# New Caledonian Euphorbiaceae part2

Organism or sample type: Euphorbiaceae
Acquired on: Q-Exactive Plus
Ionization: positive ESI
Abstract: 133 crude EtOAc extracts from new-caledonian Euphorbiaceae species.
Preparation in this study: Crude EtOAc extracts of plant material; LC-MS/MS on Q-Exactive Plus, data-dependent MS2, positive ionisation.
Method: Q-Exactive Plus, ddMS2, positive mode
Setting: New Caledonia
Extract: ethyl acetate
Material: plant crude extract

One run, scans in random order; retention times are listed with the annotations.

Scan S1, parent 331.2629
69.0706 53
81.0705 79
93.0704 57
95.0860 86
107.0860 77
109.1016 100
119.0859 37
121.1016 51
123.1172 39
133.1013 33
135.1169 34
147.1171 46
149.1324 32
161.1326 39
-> [M+H]+ of C22H34O2. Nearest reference: FA 22:5; the fit is partial. The spectrum does not separate it from FA 20:5 ethyl ester. Observed at 7.9 min.
Annotated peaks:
161.1326 = C12H17+
149.1324 = C11H17+
147.1171 = C11H15+
135.1169 = C10H15+
133.1013 = C10H13+
123.1172 = C9H15+
119.0859 = C9H11+
109.1016 = C8H13+
107.0860 = C8H11+
95.0860 = C7H11+
93.0704 = C7H9+
81.0705 = C6H9+

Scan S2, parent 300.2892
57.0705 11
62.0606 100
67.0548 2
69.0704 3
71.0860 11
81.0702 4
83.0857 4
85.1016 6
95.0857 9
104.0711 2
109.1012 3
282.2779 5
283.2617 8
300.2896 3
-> Palmitoylethanolamide, C18H37NO2, [M+H]+, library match (level 2). SMILES O=C(CCCCCCCCCCCCCCC)NCCO Shorthand NAE 16:0. The spectrum does not place double bonds or branches. Observed at 6.9 min.
Annotated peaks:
300.2896 = C18H38NO2+ (precursor)
109.1012 = C8H13+
95.0857 = C7H11+
85.1016 = C6H13+
83.0857 = C6H11+
81.0702 = C6H9+
71.0860 = C5H11+
69.0704 = C5H9+
67.0548 = C5H7+
62.0606 = C2H8NO+
57.0705 = C4H9+

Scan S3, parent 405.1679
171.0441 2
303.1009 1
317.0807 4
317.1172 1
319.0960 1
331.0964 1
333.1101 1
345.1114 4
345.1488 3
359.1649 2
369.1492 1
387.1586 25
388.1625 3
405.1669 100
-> Level 3: C25H24O5 | [M+H]+ | MAB5 or isomer | CCC(C)C(=O)c1c2c(c3oc(=O)cc(-c4ccccc4)c3c1O)C=CC(C)(C)O2. Observed at 6.3 min.
Annotated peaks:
405.1669 = C25H25O5+ (precursor)
387.1586 = C25H23O4+ (H2O lost)
369.1492 = C25H21O3+ (2 H2O lost)
359.1649 = C24H23O3+ (CH2O2 lost)
345.1488 = C23H21O3+ (C2H4O2 lost)
317.1172 = C21H17O3+ (C4H8O2 lost)
171.0441 = C11H7O2+

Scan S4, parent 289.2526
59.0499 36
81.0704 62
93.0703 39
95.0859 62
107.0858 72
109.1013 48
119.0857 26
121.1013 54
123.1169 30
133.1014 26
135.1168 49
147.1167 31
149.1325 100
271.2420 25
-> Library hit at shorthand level: FA 20:3 | C20H34O2 | [M+H-H2O]+. Double-bond position and branching are not determined. Observed at 6.1 min.
Annotated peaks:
271.2420 = C20H31+ (H2O lost)
149.1325 = C11H17+
147.1167 = C11H15+
135.1168 = C10H15+
133.1014 = C10H13+
123.1169 = C9H15+
119.0857 = C9H11+
109.1013 = C8H13+
107.0858 = C8H11+
95.0859 = C7H11+
93.0703 = C7H9+
81.0704 = C6H9+

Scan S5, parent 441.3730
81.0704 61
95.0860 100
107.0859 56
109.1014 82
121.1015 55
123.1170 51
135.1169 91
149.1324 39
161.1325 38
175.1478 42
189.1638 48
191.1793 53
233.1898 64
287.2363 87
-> [M+H]+, C30H48O2, CC1CCC2(C)CCC3(C)C(=CC(=O)C4C5(C)CCC(O)C(C)(C)C5CCC43C)C2C1C, 11-oxo-alpha-amyrin [level 2]. Observed at 8.2 min.
Annotated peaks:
233.1898 = C16H25O+
191.1793 = C14H23+
189.1638 = C14H21+
175.1478 = C13H19+
161.1325 = C12H17+
149.1324 = C11H17+
135.1169 = C10H15+
123.1170 = C9H15+
109.1014 = C8H13+
107.0859 = C8H11+
95.0860 = C7H11+
81.0704 = C6H9+

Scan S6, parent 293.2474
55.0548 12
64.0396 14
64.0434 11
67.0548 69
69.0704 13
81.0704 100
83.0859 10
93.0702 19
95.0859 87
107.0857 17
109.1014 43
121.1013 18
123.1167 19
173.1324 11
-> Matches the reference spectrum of FA 18:3 methyl ester: C19H32O2, ion [M+H]+. Observed at 6.6 min.
Annotated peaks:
123.1167 = C9H15+
109.1014 = C8H13+
107.0857 = C8H11+
95.0859 = C7H11+
93.0702 = C7H9+
83.0859 = C6H11+
81.0704 = C6H9+
69.0704 = C5H9+
67.0548 = C5H7+
55.0548 = C4H7+
